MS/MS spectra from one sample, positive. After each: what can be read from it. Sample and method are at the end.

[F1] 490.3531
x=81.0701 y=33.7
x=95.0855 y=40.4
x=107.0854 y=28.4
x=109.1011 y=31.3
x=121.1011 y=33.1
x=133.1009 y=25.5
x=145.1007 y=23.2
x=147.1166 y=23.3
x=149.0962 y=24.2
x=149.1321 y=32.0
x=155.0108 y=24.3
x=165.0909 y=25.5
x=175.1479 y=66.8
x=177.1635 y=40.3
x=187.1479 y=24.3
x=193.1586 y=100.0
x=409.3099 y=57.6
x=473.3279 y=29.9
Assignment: Likely formula C29H44O5 ([M+NH4]+, ion C29H48NO5+). RT 308 s.
Peak assignments: m/z 81.0701 C6H9+ | m/z 95.0855 C7H11+ | m/z 107.0854 C8H11+ | m/z 109.1011 C8H13+ | m/z 145.1007 C11H13+ | m/z 147.1166 C11H15+ | m/z 149.0962 C10H13O+ | m/z 149.1321 C11H17+ | m/z 165.0909 C10H13O2+ | m/z 175.1479 C13H19+ | m/z 177.1635 C13H21+ | m/z 187.1479 C14H19+ | m/z 193.1586 C13H21O+ | m/z 409.3099 C28H41O2+ loss of CH7NO3 | m/z 473.3279 C29H45O5+ loss of NH3

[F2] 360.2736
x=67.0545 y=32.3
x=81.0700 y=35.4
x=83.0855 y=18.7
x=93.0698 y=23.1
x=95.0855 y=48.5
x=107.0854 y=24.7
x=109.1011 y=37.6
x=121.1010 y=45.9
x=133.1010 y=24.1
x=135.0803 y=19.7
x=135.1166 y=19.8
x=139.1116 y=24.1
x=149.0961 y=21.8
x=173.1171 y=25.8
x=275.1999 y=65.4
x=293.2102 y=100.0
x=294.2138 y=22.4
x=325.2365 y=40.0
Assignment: Likely formula C19H34O5 ([M+NH4]+, ion C19H38NO5+). RT 305 s.
Peak assignments: m/z 67.0545 C5H7+ | m/z 81.0700 C6H9+ | m/z 83.0855 C6H11+ | m/z 93.0698 C7H9+ | m/z 95.0855 C7H11+ | m/z 107.0854 C8H11+ | m/z 109.1011 C8H13+ | m/z 135.0803 C9H11O+ | m/z 135.1166 C10H15+ | m/z 139.1116 C9H15O+ | m/z 149.0961 C10H13O+ | m/z 173.1171 C9H17O3+ | m/z 275.1999 C18H27O2+ loss of CH11NO3 | m/z 293.2102 C18H29O3+ loss of CH9NO2 | m/z 325.2365 C19H33O4+ loss of H2O + NH3

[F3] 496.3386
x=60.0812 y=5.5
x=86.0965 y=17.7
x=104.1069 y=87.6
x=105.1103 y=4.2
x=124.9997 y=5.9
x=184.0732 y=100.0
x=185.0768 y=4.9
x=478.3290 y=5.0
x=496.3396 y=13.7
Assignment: Lipid: LPC 16:0 (C24H50NO7P, [M+H]+). The spectrum gives chain length, not branching or attachment site. RT 309 s.
Peak assignments: m/z 60.0812 C3H10N+ | m/z 86.0965 C5H12N+ | m/z 104.1069 C5H14NO+ | m/z 124.9997 C2H6O4P+ | m/z 184.0732 C5H15NO4P+ | m/z 478.3290 C24H49NO6P+ loss of H2O | m/z 496.3396 C24H51NO7P+ (precursor)

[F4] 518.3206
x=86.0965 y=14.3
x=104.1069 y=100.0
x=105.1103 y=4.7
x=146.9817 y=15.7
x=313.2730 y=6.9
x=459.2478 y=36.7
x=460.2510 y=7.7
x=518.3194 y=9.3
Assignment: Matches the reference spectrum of LPC 16:0: C24H50NO7P, ion [M+Na]+. Compound class: lysophosphatidylcholine. RT 309 s.
Peak assignments: m/z 86.0965 C5H12N+ | m/z 104.1069 C5H14NO+ | m/z 146.9817 C2H5NaO4P+ | m/z 313.2730 C19H37O3+ | m/z 459.2478 C21H41NaO7P+ loss of C3H9N | m/z 518.3194 C24H50NNaO7P+ (precursor)

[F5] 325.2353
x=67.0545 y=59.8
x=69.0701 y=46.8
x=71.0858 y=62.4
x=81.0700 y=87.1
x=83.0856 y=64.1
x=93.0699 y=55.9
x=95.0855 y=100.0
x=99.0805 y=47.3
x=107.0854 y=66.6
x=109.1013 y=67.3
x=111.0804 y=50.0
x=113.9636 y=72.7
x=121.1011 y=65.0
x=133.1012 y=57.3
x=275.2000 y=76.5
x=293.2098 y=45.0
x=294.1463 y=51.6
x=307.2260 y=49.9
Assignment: Ion formula C19H33O4+; adduct and structure open. RT 307 s.
Peak assignments: m/z 67.0545 C5H7+ | m/z 69.0701 C5H9+ | m/z 71.0858 C5H11+ | m/z 81.0700 C6H9+ | m/z 83.0856 C6H11+ | m/z 93.0699 C7H9+ | m/z 95.0855 C7H11+ | m/z 99.0805 C6H11O+ | m/z 107.0854 C8H11+ | m/z 109.1013 C8H13+ | m/z 111.0804 C7H11O+ | m/z 275.2000 C18H27O2+ loss of CH6O2 | m/z 293.2098 C18H29O3+ loss of CH4O | m/z 307.2260 C19H31O3+ loss of H2O

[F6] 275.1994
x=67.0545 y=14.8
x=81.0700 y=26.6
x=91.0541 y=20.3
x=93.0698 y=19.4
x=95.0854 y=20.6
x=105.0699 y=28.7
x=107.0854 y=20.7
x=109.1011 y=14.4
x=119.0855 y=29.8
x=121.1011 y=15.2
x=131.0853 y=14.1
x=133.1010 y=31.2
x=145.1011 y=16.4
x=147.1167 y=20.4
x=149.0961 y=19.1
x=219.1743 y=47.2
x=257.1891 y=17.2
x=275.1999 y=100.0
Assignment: Ion formula C18H27O2+; adduct and structure open. Likely class: Fatty Acyls. RT 307 s.
Peak assignments: m/z 67.0545 C5H7+ | m/z 81.0700 C6H9+ | m/z 91.0541 C7H7+ | m/z 93.0698 C7H9+ | m/z 95.0854 C7H11+ | m/z 105.0699 C8H9+ | m/z 107.0854 C8H11+ | m/z 109.1011 C8H13+ | m/z 119.0855 C9H11+ | m/z 131.0853 C10H11+ | m/z 145.1011 C11H13+ | m/z 147.1167 C11H15+ | m/z 149.0961 C10H13O+ | m/z 219.1743 C15H23O+ loss of C3H4O | m/z 257.1891 C18H25O+ loss of H2O | m/z 275.1999 C18H27O2+ (precursor)

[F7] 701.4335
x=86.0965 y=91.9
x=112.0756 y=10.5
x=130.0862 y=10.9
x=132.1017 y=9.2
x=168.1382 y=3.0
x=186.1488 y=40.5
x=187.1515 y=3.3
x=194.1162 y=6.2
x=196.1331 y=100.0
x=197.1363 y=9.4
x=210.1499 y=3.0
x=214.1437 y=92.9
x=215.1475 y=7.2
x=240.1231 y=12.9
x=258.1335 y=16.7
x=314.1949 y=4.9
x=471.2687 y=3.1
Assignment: Likely formula C34H57N3O11 ([M+NH4]+, ion C34H61N4O11+). Likely class: Peptidomimetics. RT 309 s.
Peak assignments: m/z 86.0965 C5H12N+ | m/z 112.0756 C6H10NO+ | m/z 130.0862 C6H12NO2+ | m/z 132.1017 C6H14NO2+ | m/z 186.1488 C10H20NO2+ | m/z 196.1331 C11H18NO2+ | m/z 214.1437 C11H20NO3+ | m/z 240.1231 C12H18NO4+ | m/z 258.1335 C12H20NO5+ | m/z 314.1949 C16H28NO5+
Candidates for C34H57N3O11 [M+NH4]+, with the chance of each: CCC(C(=O)O)C1C(=O)OC(C(C)C)C(=O)N(C)C(C(C)C)C(=O)OC(C(C)C)C(=O)N(C)C(C(C)C)C(=O)OC(C(C)C)C(=O)N1C (in silico) (6%) | CC(C)C1OC(=O)C(C(C)C)N(C)C(=O)C(C(C)C)OC(=O)C(C(C)CC(=O)O)N(C)C(=O)C(C(C)C)OC(=O)C(C(C)C)N(C)C1=O (in silico) (4%) | CCC(C(=O)O)C1OC(=O)C(C(C)C)N(C)C(=O)C(C(C)C)OC(=O)C(C(C)C)N(C)C(=O)C(C(C)C)OC(=O)C(C(C)C)N(C)C1=O (in silico) (3%) | something else (87%)

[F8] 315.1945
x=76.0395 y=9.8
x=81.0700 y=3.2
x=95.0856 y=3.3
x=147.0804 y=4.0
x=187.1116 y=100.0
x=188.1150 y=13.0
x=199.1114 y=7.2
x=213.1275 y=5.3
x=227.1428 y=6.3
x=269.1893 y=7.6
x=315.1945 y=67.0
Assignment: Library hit: 1,4a-dimethyl-9-oxo-7-propan-2-yl-3,4,10,10a-tetrahydro-2H-phenanthrene-1-carboxylic acid; C20H26O3; [M+H]+; CC(C)c1ccc2c(c1)C(=O)CC1C(C)(C(=O)O)CCCC21C. Compound class: Lipids and lipid-like molecules / Prenol lipids. RT 307 s.
Peak assignments: m/z 147.0804 C10H11O+ | m/z 187.1116 C13H15O+ | m/z 199.1114 C14H15O+ | m/z 213.1275 C15H17O+ | m/z 227.1428 C16H19O+ loss of C4H8O2 | m/z 269.1893 C19H25O+ loss of CH2O2 | m/z 315.1945 C20H27O3+ (precursor)

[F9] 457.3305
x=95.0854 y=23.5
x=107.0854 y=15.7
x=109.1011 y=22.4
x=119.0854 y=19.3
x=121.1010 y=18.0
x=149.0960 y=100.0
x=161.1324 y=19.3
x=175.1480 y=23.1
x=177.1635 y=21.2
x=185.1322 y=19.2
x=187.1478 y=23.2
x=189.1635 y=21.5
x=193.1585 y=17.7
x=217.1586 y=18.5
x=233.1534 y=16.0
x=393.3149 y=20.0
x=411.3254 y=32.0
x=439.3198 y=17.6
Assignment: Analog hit: Betulonic acid | C=C(C)C1CCC2(C(=O)O)CCC3(C)C(CCC4C5(C)CCC(=O)C(C)(C)C5CCC43C)C12 | [M+H]+ | delta +1.9793 | +O -CH2. (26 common, 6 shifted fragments) So [M+H]+ of C29H44O4. Treat the relationship as a lead only. RT 306 s.
Peak assignments: m/z 95.0854 C7H11+ | m/z 107.0854 C8H11+ | m/z 109.1011 C8H13+ | m/z 119.0854 C9H11+ | m/z 149.0960 C10H13O+ | m/z 161.1324 C12H17+ | m/z 175.1480 C13H19+ | m/z 177.1635 C13H21+ | m/z 185.1322 C14H17+ | m/z 187.1478 C14H19+ | m/z 189.1635 C14H21+ | m/z 193.1585 C13H21O+ | m/z 217.1586 C15H21O+ | m/z 233.1534 C15H21O2+ | m/z 393.3149 C28H41O+ loss of CH2O2 + H2O | m/z 411.3254 C28H43O2+ loss of CH2O2 | m/z 439.3198 C29H43O3+ loss of H2O

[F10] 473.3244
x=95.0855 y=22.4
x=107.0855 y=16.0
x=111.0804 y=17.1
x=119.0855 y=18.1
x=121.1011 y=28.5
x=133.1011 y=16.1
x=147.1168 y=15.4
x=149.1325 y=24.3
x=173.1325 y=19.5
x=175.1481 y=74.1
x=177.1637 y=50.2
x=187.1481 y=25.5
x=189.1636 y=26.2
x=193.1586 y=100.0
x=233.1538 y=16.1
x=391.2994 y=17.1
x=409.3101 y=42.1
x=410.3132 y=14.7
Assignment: Level 3: related to the [M+H]+ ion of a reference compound, C=C(C)C1CCC2(C(=O)O)CCC3(C)C(CCC4C5(C)CCC(=O)C(C)(C)C5C(O)CC43C)C12, with +O -CH2 (+1.9793 Da). 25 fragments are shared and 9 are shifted. Ion C29H45O5+, neutral C29H44O5. The formula is firmer than the structure. RT 309 s.
Peak assignments: m/z 95.0855 C7H11+ | m/z 107.0855 C8H11+ | m/z 111.0804 C7H11O+ | m/z 119.0855 C9H11+ | m/z 147.1168 C11H15+ | m/z 149.1325 C11H17+ | m/z 173.1325 C13H17+ | m/z 175.1481 C13H19+ | m/z 177.1637 C13H21+ | m/z 187.1481 C14H19+ | m/z 189.1636 C14H21+ | m/z 193.1586 C13H21O+ | m/z 233.1538 C15H21O2+ | m/z 391.2994 C28H39O+ loss of CH6O4 | m/z 409.3101 C28H41O2+ loss of CH2O2 + H2O

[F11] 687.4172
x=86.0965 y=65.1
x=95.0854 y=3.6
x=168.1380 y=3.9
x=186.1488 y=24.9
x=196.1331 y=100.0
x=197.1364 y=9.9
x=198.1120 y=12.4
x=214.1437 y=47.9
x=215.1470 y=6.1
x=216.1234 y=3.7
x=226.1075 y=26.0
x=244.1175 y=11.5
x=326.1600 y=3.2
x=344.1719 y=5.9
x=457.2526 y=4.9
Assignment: Likely formula C33H55N3O11 ([M+NH4]+, ion C33H59N4O11+). Likely class: Peptidomimetics. RT 306 s.
Peak assignments: m/z 86.0965 C5H12N+ | m/z 186.1488 C10H20NO2+ | m/z 196.1331 C11H18NO2+ | m/z 198.1120 C10H16NO3+ | m/z 214.1437 C11H20NO3+ | m/z 226.1075 C11H16NO4+ | m/z 244.1175 C11H18NO5+ | m/z 344.1719 C16H26NO7+
Candidates for C33H55N3O11 [M+NH4]+, with the chance of each: CC(C)C1OC(=O)C(C(C)C)N(C)C(=O)C(C(C)C)OC(=O)C(C(C)C(=O)O)N(C)C(=O)C(C(C)C)OC(=O)C(C(C)C)N(C)C1=O (in silico) (20%) | CC(C)C1OC(=O)C(C(C)C)N(C)C(=O)C(C(C)C)OC(=O)C(C(C)C)N(C)C(=O)C(C(C)C(=O)O)OC(=O)C(C(C)C)N(C)C1=O (in silico) (3%) | something else (77%)

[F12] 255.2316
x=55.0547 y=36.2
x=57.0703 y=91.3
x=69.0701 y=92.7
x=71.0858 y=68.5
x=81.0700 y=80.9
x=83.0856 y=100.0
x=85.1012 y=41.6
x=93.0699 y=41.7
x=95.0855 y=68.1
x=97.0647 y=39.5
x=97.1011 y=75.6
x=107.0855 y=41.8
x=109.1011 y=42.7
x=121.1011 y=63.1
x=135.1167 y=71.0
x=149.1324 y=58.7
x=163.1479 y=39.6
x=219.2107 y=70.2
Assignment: Ion formula C16H31O2+; adduct and structure open. Likely class: Fatty Acyls. RT 308 s.
Peak assignments: m/z 55.0547 C4H7+ | m/z 57.0703 C4H9+ | m/z 69.0701 C5H9+ | m/z 71.0858 C5H11+ | m/z 81.0700 C6H9+ | m/z 83.0856 C6H11+ | m/z 85.1012 C6H13+ | m/z 93.0699 C7H9+ | m/z 95.0855 C7H11+ | m/z 97.0647 C6H9O+ | m/z 97.1011 C7H13+ | m/z 107.0855 C8H11+ | m/z 109.1011 C8H13+ | m/z 135.1167 C10H15+ | m/z 219.2107 C16H27+ loss of 2 H2O

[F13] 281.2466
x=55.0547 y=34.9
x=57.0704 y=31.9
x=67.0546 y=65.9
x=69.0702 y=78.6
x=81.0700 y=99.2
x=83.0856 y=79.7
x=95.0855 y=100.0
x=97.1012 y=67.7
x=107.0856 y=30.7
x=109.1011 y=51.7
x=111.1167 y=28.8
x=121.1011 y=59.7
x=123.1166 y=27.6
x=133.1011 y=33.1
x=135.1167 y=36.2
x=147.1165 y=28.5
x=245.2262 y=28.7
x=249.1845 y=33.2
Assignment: Ion formula C18H33O2+; adduct and structure open. Likely class: Fatty Acyls. RT 305 s.
Peak assignments: m/z 55.0547 C4H7+ | m/z 57.0704 C4H9+ | m/z 67.0546 C5H7+ | m/z 69.0702 C5H9+ | m/z 81.0700 C6H9+ | m/z 83.0856 C6H11+ | m/z 95.0855 C7H11+ | m/z 97.1012 C7H13+ | m/z 107.0856 C8H11+ | m/z 109.1011 C8H13+ | m/z 111.1167 C8H15+ | m/z 123.1166 C9H15+ | m/z 135.1167 C10H15+ | m/z 147.1165 C11H15+ | m/z 245.2262 C18H29+ loss of 2 H2O

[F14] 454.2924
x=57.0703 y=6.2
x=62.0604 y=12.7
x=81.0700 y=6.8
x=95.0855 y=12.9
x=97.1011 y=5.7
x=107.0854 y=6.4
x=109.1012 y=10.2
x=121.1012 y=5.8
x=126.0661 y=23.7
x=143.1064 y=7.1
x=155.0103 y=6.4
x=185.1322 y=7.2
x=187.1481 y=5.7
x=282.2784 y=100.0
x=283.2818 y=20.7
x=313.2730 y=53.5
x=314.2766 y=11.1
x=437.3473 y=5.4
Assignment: Fragments are those of a lysophosphatidylethanolamine. Mass fits LPE 16:0, C21H44NO7P, as [M+H]+. RT 309 s.
Peak assignments: m/z 57.0703 C4H9+ | m/z 62.0604 C2H8NO+ | m/z 81.0700 C6H9+ | m/z 95.0855 C7H11+ | m/z 97.1011 C7H13+ | m/z 107.0854 C8H11+ | m/z 109.1012 C8H13+ | m/z 143.1064 C8H15O2+ | m/z 155.0103 C3H8O5P+ | m/z 185.1322 C14H17+ | m/z 187.1481 C14H19+ | m/z 282.2784 C18H36NO+ | m/z 313.2730 C19H37O3+

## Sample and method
Sample origin: Mus musculus
MS platform: Q Exactive
Preparation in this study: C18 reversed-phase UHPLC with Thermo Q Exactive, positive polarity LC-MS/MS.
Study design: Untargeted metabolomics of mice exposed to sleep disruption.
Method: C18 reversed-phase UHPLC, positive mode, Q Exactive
Strain: C57BL/6N
Treatment: sleep disruption (group not specified)
Data set: ONR MouseStudy
Tags: Sleep disruption
MassIVE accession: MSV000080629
